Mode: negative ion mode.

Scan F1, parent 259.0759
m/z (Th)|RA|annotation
82.0289|17|C4H4NO-
93.0230|2|
113.9203|2|
148.0422|2|C5H10NO2S-
156.1028|2|C8H14NO2-
167.0819|31|C8H11N2O2- (C2H4O2S lost)
211.0718|12|C9H11N2O4- (CH4S lost)
215.0858|20|C9H15N2O2S- (CO2 lost)
259.0759|100|C10H15N2O4S- precursor
Result: Composition C10H15N2O4S-; not identified further. Class: Carboxylic acids and derivatives. Retention time: 2.1 min. CE 57.

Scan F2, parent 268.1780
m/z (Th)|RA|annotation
67.0467|3|
105.0956|3|
108.0198|4|
111.0191|13|C4H3N2O2-
129.1022|5|C6H13N2O-
135.0303|20|C5H3N4O-
136.0352|15|
139.0874|5|C7H11N2O-
140.0710|4|
140.0818|5|C6H10N3O-
154.1228|4|
166.1238|4|
174.9856|4|
209.1291|4|
225.1711|4|C11H21N4O- (HNCO lost)
226.1560|100|C11H20N3O2- (CH2N2 lost)
251.1512|10|C12H19N4O2- (NH3 lost)
268.1781|97|C12H22N5O2- precursor
Result: Ion formula probably C12H22N5O2-. Class: Carboxylic acids and derivatives. Retention time: 2.1 min. CE 57.

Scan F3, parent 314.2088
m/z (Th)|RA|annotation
61.9609|4|
87.0554|9|C3H7N2O-
88.0397|24|C3H6NO2-
130.0866|36|C6H12NO2-
183.1134|7|C9H15N2O2-
199.1812|10|C11H23N2O-
268.1806|5|
270.2170|7|C14H28N3O2- (CO2 lost)
281.3274|4|
314.2089|100|C15H28N3O4- precursor
Result: Likely formula C15H29N3O4 ([M-H]-, ion C15H28N3O4-). Retention time: 2.2 min. CE 57.
Candidates for C15H29N3O4 [M-H]-, with the chance of each: Ala-Leu-Leu, CC(C)CC(NC(=O)C(CC(C)C)NC(=O)C(C)N)C(=O)O (0.20) | Ala-Ile-Ile, CCC(C)C(NC(=O)C(NC(=O)C(C)N)C(C)CC)C(=O)O (0.07) | Ala-Leu-Ile, CCC(C)C(NC(=O)C(CC(C)C)NC(=O)C(C)N)C(=O)O (0.07) | Ala-Ile-Leu, CCC(C)C(NC(=O)C(C)N)C(=O)NC(CC(C)C)C(=O)O (0.06) | not listed (0.60)

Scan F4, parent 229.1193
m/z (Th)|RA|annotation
72.0081|11|C2H2NO2-
74.0238|62|C2H4NO2-
92.0500|36|C6H6N-
100.0395|63|C4H6NO2-
116.0498|100|C8H6N-
116.0713|27|C5H10NO2-
128.1078|29|C7H14NO-
130.0865|28|C6H12NO2- (C4H5NO2 lost)
142.0659|41|
172.0976|14|C8H14NO3- (C2H3NO lost)
185.0922|9|C8H13N2O3- (C2H4O lost)
185.1088|50|
185.1658|32|
229.1198|85|C10H17N2O4- precursor
Result: Likely formula C10H18N2O4 ([M-H]-, ion C10H17N2O4-). Class: Carboxylic acids and derivatives. Retention time: 2.2 min. CE 57.

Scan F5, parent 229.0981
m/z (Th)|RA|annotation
72.0082|11|C2H2NO2-
74.0239|40|C2H4NO2-
82.0651|6|
92.0496|30|C6H6N-
100.0396|60|C4H6NO2-
115.0861|5|
116.0498|82|C8H6N-
116.0708|24|
122.9425|5|
128.1073|23|
130.0863|19|
142.0656|34|C10H8N- (C3H5NO2 lost)
156.0812|9|C11H10N- (C2H3NO2 lost)
158.0956|4|C11H12N- (C2HNO2 lost)
168.1384|6|
172.0973|9|
183.0916|13|C12H11N2- (CH2O2 lost)
185.0924|6|
185.1080|45|C12H13N2- (CO2 lost)
185.1649|36|
229.0972|100|C13H13N2O2- precursor
Result: Level 3: C13H14N2O2 | [M-H]- | Tetrahydroharman-3-carboxylic acid or isomer | CC1NC(C(=O)O)Cc2c1[nH]c1ccccc21. (Alkaloids and derivatives > Harmala alkaloids). Retention time: 2.2 min. CE 57.

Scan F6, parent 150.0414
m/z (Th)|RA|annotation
66.0088|26|
70.9760|1|
73.9785|1|
78.0087|1|C3N3- (C2H4N2O lost)
89.9851|1|
90.0087|2|C4N3- (CH4N2O lost)
107.0355|7|C4H3N4- (HNCO lost)
108.0194|8|C4H2N3O- (CH2N2 lost)
126.0301|16|
132.9891|2|
133.0148|100|
133.0453|2|
150.0414|45|C5H4N5O- precursor
Result: C5H5N5O, seen as [M-H]-. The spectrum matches guanine, N=c1nc(O)c2nc[nH]c2[nH]1 (MSI level 2). Compound class: Organoheterocyclic compounds / Imidazopyrimidines. Retention time: 2.2 min. CE 57.

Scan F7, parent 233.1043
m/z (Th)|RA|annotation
67.0293|16|C3H3N2-
72.0080|1|
81.0448|4|C4H5N2- (*Cc1cnc[nH]1)
84.0079|4|C3H2NO2-
97.0398|5|C4H5N2O-
124.0398|2|C6H6NO2-
125.0348|16|C5H5N2O2-
135.0566|1|
151.0506|4|C7H7N2O2- (*C1NC(=O)C2CCCN2C1=O)
153.0662|59|C7H9N2O2- (*C1NC(=O)C2CCCN2C1=O)
153.0987|1|
165.0666|10|C8H9N2O2- (*CC1NC(=O)C2CCCN2C1=O)
167.0453|8|
168.8525|1|
176.0781|1|
190.0982|5|C10H12N3O- (HNCO lost)
233.1043|100|C11H13N4O2- precursor
Result: Cyclo(his-pro), C11H14N4O2, [M-H]-, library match (level 2). SMILES O=C1NC(Cc2cnc[nH]2)C(=O)N2CCCC12. Compound class: Organic acids and derivatives / Carboxylic acids and derivatives. Retention time: 2.2 min. CE 57.

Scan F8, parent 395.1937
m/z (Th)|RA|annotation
124.0397|10|C6H6NO2-
130.0869|13|C6H12NO2-
153.0661|6|C7H9N2O2-
167.0448|9|C7H7N2O3-
183.1500|12|C10H19N2O-
196.0958|6|C10H14NO3-
197.1287|6|C10H17N2O2-
227.1393|21|C11H19N2O3-
285.1606|6|C17H21N2O2-
395.1938|100|C18H27N4O6- precursor
Result: Likely formula C18H28N4O6 ([M-H]-, ion C18H27N4O6-). Retention time: 2.2 min. CE 57.
Candidates for C18H28N4O6 [M-H]-, with the chance of each: CCC(C)C(NC(=O)C1CCCN1C(=O)CNC(=O)C1CCC(=O)N1)C(=O)O (in silico) (0.10) | CC(C)CC(NC(=O)C1CCCN1C(=O)CNC(=O)C1CCC(=O)N1)C(=O)O (in silico) (0.07) | not listed (0.83)

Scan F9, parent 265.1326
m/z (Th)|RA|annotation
56.0270|1|
58.0861|1|
100.0228|2|
110.1419|2|
116.0709|6|C5H10NO2-
130.0868|7|C6H12NO2-
185.1656|17|C10H21N2O- (CHClO2 lost)
229.1291|3|
229.1557|100|C11H21N2O3- (HCl lost)
229.1821|3|
Result: Likely formula C11H22N2O3 ([M+Cl]-, ion C11H22ClN2O3-). Class: Carboxylic acids and derivatives. Retention time: 2.2 min. CE 57.
Candidates for C11H22N2O3 [M+Cl]-, with the chance of each: Valylleucine, CC(C)CC(NC(=O)C(N)C(C)C)C(=O)O (0.27) | ValylIsoleucine, CCC(C)C(NC(=O)C(N)C(C)C)C(=O)O (0.14) | Leucylvaline, CC(C)CC(N)C(=O)NC(C(=O)O)C(C)C (0.04) | not listed (0.55)

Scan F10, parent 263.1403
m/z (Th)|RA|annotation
91.0545|3|C7H7- (*Cc1ccccc1)
104.9417|1|
115.0645|1|
115.0868|44|C5H11N2O- (*NC(=O)C(N)C(C)C)
136.8934|1|
147.0445|11|C9H7O2- (*C(Cc1ccccc1)C(=O)O)
164.0711|8|C9H10NO2- (*NC(Cc1ccccc1)C(=O)O)
219.1509|2|
260.8764|1|
263.1404|100|C14H19N2O3- precursor
Result: Neutral formula C14H20N2O3 ([M-H]-); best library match Valylphenylalanine, SMILES CC(C)C(N)C(=O)NC(Cc1ccccc1)C(=O)O. Compound class: Organic acids and derivatives > Carboxylic acids and derivatives. Retention time: 2.2 min. CE 57.

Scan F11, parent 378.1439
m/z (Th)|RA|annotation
82.0289|13|C4H4NO-
127.0510|15|C5H7N2O2-
141.0666|20|C6H9N2O2-
181.8688|16|
240.8203|15|
298.1404|35|
342.1667|100|C15H24N3O6- (HCl lost)
Result: Likely formula C15H25N3O6 ([M+Cl]-, ion C15H25ClN3O6-). Another ion of the same compound would help confirm this. Retention time: 2.2 min. CE 57.

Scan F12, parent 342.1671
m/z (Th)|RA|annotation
53.9057|2|
74.0238|33|C2H4NO2-
76.0344|2|
82.0287|9|C4H4NO-
107.0240|2|
109.0397|5|C5H5N2O-
112.0271|2|
118.0501|5|C4H8NO3-
119.8758|2|
126.0912|3|
127.0504|28|C5H7N2O2-
136.1122|4|C9H14N-
141.0661|16|C6H9N2O2-
143.1178|6|C7H15N2O-
152.1064|2|
153.1026|8|C8H13N2O-
179.1186|5|C10H15N2O-
180.1026|12|C10H14NO2-
223.1086|23|C11H15N2O3-
241.1206|10|
254.1512|11|
280.1292|2|
298.1410|100|C13H20N3O5- (C2H4O lost)
298.1793|5|
326.7133|2|
342.1673|59|C15H24N3O6- precursor
Result: Likely formula C15H25N3O6 ([M-H]-, ion C15H24N3O6-). Retention time: 2.2 min. CE 57.
Candidates for C15H25N3O6 [M-H]-, with the chance of each: CC(C)CC(NC(=O)C1CCC(=O)N1)C(=O)NC(C(=O)O)C(C)O (in silico) (0.06) | CCC(C)C(NC(=O)C1CCC(=O)N1)C(=O)NC(C(=O)O)C(C)O (in silico) (0.05) | not listed (0.89)

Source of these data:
Instrument: Thermo Q Exactive HF hybrid Orbitrap
Run type: medium control
Material: bacterial growth medium
Medium: Brain Heart Infusion
Dose: 20 µM
Treatment: Naphazolinehydrochloride
Sample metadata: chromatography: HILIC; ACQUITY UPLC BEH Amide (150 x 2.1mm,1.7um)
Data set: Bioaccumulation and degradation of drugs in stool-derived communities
